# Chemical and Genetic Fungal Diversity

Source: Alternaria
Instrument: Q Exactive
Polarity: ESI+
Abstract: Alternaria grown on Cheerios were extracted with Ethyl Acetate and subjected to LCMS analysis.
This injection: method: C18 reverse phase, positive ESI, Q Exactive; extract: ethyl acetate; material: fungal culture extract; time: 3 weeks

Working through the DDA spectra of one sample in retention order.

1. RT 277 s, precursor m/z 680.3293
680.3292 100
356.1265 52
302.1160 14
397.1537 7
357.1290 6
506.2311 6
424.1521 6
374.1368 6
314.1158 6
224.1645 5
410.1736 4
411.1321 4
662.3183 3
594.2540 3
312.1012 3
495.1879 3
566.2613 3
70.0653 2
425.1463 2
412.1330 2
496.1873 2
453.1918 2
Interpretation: Best formula C34H40F3N9O3 as [M+H]+; not identified further.
Peak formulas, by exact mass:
- 70.0653: C4H8N+
- 224.1645: C13H22NO2+
- 453.1918: C27H25N4O3+
- 594.2540: C29H31F3N9O2+ (C5H10O lost)
- 662.3183: C34H39F3N9O2+ (H2O lost)
- 680.3292: precursor

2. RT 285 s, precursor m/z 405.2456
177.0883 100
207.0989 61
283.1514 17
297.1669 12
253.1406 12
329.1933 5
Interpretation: Composition C16H33N6O6+; not identified further. Likely class: Organonitrogen compounds. (p = 0.94).
Peak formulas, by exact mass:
- 177.0883: C7H9N6+
- 207.0989: C8H11N6O+ (C8H22O5 lost)
- 329.1933: C13H25N6O4+ (C3H8O2 lost)

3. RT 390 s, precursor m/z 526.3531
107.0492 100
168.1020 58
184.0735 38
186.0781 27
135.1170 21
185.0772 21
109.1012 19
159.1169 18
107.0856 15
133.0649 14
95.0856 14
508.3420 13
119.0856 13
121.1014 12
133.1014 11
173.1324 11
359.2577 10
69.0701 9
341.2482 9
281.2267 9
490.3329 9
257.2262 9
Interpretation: The ion is best explained as C32H48NO5+.
Peak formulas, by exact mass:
- 69.0701: C5H9+
- 95.0856: C7H11+
- 107.0492: C7H7O+
- 107.0856: C8H11+
- 109.1012: C8H13+
- 119.0856: C9H11+
- 121.1014: C9H13+
- 133.0649: C9H9O+
- 133.1014: C10H13+
- 135.1170: C10H15+
- 159.1169: C12H15+
- 168.1020: C9H14NO2+
- 173.1324: C13H17+
- 184.0735: C9H12O4+•
- 257.2262: C19H29+
- 281.2267: C21H29+
- 341.2482: C23H33O2+ (C9H15NO3 lost)
- 359.2577: C23H35O3+ (C9H13NO2 lost)
- 490.3329: C32H44NO3+ (2 H2O lost)
- 508.3420: C32H46NO4+ (H2O lost)

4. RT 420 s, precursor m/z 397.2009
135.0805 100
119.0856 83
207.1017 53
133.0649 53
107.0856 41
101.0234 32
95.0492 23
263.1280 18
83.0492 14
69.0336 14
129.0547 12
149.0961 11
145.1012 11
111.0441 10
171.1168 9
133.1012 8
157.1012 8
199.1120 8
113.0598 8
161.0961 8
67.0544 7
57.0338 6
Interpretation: Best ion formula, uncertain: C24H29O5+. (p = 0.74).
Peak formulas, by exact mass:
- 57.0338: C3H5O+
- 67.0544: C5H7+
- 69.0336: C4H5O+
- 83.0492: C5H7O+
- 95.0492: C6H7O+
- 101.0234: C4H5O3+
- 107.0856: C8H11+
- 111.0441: C6H7O2+
- 113.0598: C6H9O2+
- 119.0856: C9H11+
- 129.0547: C6H9O3+
- 133.0649: C9H9O+
- 133.1012: C10H13+
- 135.0805: C9H11O+
- 145.1012: C11H13+
- 149.0961: C10H13O+
- 157.1012: C12H13+
- 161.0961: C11H13O+
- 171.1168: C13H15+
- 199.1120: C14H15O+ (C10H14O4 lost)
- 207.1017: C12H15O3+ (C12H14O2 lost)
- 263.1280: C15H19O4+ (C9H10O lost)

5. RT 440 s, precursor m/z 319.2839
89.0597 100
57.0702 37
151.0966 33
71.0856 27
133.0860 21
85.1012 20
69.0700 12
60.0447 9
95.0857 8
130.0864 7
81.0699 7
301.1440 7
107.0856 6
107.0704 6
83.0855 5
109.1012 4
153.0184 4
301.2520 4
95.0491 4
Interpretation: Formula C18H38O4, ion [M+H]+. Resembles Triethylene Glycol Monododecyl Ether (CCCCCCCCCCCCOCCOCCOCCO) but not peak for peak; possibly an isomer. Chain isomers are possible.
Peak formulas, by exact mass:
- 57.0702: C4H9+
- 71.0856: C5H11+
- 85.1012: C6H13+
- 107.0704: C4H11O3+
- 151.0966: C6H15O4+ (C12H24 lost)

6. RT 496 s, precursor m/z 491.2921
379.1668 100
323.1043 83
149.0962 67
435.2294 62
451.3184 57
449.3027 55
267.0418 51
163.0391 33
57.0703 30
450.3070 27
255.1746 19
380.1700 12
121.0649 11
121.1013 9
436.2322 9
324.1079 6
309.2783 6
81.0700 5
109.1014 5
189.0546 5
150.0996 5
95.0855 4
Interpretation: Ion C28H44O5P+, likely [M+H]+ of C28H43O5P; structure open. (p = 0.91).
Peak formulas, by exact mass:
- 57.0703: C4H9+
- 81.0700: C6H9+
- 95.0855: C7H11+
- 109.1014: C8H13+
- 121.0649: C8H9O+
- 121.1013: C9H13+
- 149.0962: C10H13O+
- 255.1746: C18H23O+
- 267.0418: C12H12O5P+
- 309.2783: C20H37O2+ (C8H7O3P lost)
- 323.1043: C16H20O5P+ (C12H24 lost)
- 379.1668: C20H28O5P+ (C8H16 lost)
- 435.2294: C24H36O5P+ (C4H8 lost)

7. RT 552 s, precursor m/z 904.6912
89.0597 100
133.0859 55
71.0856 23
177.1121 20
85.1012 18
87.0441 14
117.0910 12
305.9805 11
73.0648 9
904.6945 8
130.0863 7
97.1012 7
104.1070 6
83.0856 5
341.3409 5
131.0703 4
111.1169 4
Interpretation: Ion C46H98NO15+, likely [M+NH4]+ of C46H94O15; structure open. Likely class: Organooxygen compounds. (p = 0.93).
Peak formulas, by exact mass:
- 71.0856: C5H11+
- 73.0648: C4H9O+
- 83.0856: C6H11+
- 85.1012: C6H13+
- 87.0441: C4H7O2+
- 89.0597: C4H9O2+
- 97.1012: C7H13+
- 111.1169: C8H15+
- 117.0910: C6H13O2+
- 131.0703: C6H11O3+
- 133.0859: C6H13O3+
- 177.1121: C8H17O4+
- 341.3409: C22H45O2+
- 904.6945: precursor
Candidates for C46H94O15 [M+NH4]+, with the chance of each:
- 49% CCCCCCCCCCCCCCCCCCOCCOCCOCCOCCOCCOCCOCCOCCOCCOCCOCCOCCOCCOCCO
- 51% something else

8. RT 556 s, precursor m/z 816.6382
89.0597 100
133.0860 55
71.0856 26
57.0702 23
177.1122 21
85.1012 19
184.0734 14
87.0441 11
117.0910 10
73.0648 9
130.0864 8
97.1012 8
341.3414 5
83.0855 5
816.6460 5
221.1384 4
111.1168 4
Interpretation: Ion C42H90NO13+, likely [M+NH4]+ of C42H86O13; structure open. Likely class: Organooxygen compounds. (p = 0.96).
Peak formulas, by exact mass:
- 57.0702: C4H9+
- 71.0856: C5H11+
- 73.0648: C4H9O+
- 83.0855: C6H11+
- 85.1012: C6H13+
- 87.0441: C4H7O2+
- 89.0597: C4H9O2+
- 97.1012: C7H13+
- 111.1168: C8H15+
- 117.0910: C6H13O2+
- 133.0860: C6H13O3+
- 177.1122: C8H17O4+
- 184.0734: C9H12O4+•
- 221.1384: C10H21O5+
- 341.3414: C22H45O2+
- 816.6460: precursor
Candidates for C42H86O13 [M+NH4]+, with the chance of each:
- 49% CCCCCCCCCCCCCCCCCCOCCOCCOCCOCCOCCOCCOCCOCCOCCOCCOCCOCCO
- 51% something else

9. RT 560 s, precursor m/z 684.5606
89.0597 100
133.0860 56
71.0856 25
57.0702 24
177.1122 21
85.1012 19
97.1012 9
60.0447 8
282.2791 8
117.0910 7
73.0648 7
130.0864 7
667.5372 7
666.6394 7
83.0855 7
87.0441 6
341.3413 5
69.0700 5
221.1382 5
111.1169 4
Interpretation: Composition C36H78NO10+; not identified further. (p = 0.99).
Peak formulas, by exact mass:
- 57.0702: C4H9+
- 69.0700: C5H9+
- 71.0856: C5H11+
- 73.0648: C4H9O+
- 83.0855: C6H11+
- 85.1012: C6H13+
- 87.0441: C4H7O2+
- 97.1012: C7H13+
- 111.1169: C8H15+
- 117.0910: C6H13O2+
- 282.2791: C18H36NO+
- 341.3413: C22H45O2+
- 667.5372: C36H75O10+ (NH3 lost)

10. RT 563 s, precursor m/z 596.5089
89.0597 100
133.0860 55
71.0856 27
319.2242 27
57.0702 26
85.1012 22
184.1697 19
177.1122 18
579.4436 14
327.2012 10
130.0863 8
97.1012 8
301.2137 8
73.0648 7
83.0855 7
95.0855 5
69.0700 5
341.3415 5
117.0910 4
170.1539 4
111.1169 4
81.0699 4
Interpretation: Ion C32H70NO8+, likely [M+NH4]+ of C32H66O8; structure open. (p = 0.96).
Peak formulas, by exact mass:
- 57.0702: C4H9+
- 69.0700: C5H9+
- 71.0856: C5H11+
- 73.0648: C4H9O+
- 81.0699: C6H9+
- 83.0855: C6H11+
- 85.1012: C6H13+
- 95.0855: C7H11+
- 97.1012: C7H13+
- 111.1169: C8H15+
- 117.0910: C6H13O2+
- 170.1539: C10H20NO+
- 184.1697: C11H22NO+
- 327.2012: C14H31O8+
Candidates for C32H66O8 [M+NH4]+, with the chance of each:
- 51% CCCCCCCCCCCCCCCCCCOCCOCCOCCOCCOCCOCCOCCO
- 49% something else

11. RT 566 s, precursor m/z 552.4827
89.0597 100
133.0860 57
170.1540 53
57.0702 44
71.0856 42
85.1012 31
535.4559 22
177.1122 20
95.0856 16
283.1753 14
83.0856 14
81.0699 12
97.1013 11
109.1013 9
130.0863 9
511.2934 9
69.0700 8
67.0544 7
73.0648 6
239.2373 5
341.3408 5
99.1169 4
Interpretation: Composition C30H66NO7+; not identified further. (p = 0.99).
Peak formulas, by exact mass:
- 57.0702: C4H9+
- 67.0544: C5H7+
- 69.0700: C5H9+
- 71.0856: C5H11+
- 73.0648: C4H9O+
- 81.0699: C6H9+
- 83.0856: C6H11+
- 85.1012: C6H13+
- 95.0856: C7H11+
- 97.1013: C7H13+
- 99.1169: C7H15+
- 109.1013: C8H13+
- 170.1540: C10H20NO+
- 239.2373: C16H31O+
- 283.1753: C12H27O7+
- 535.4559: C30H63O7+ (NH3 lost)
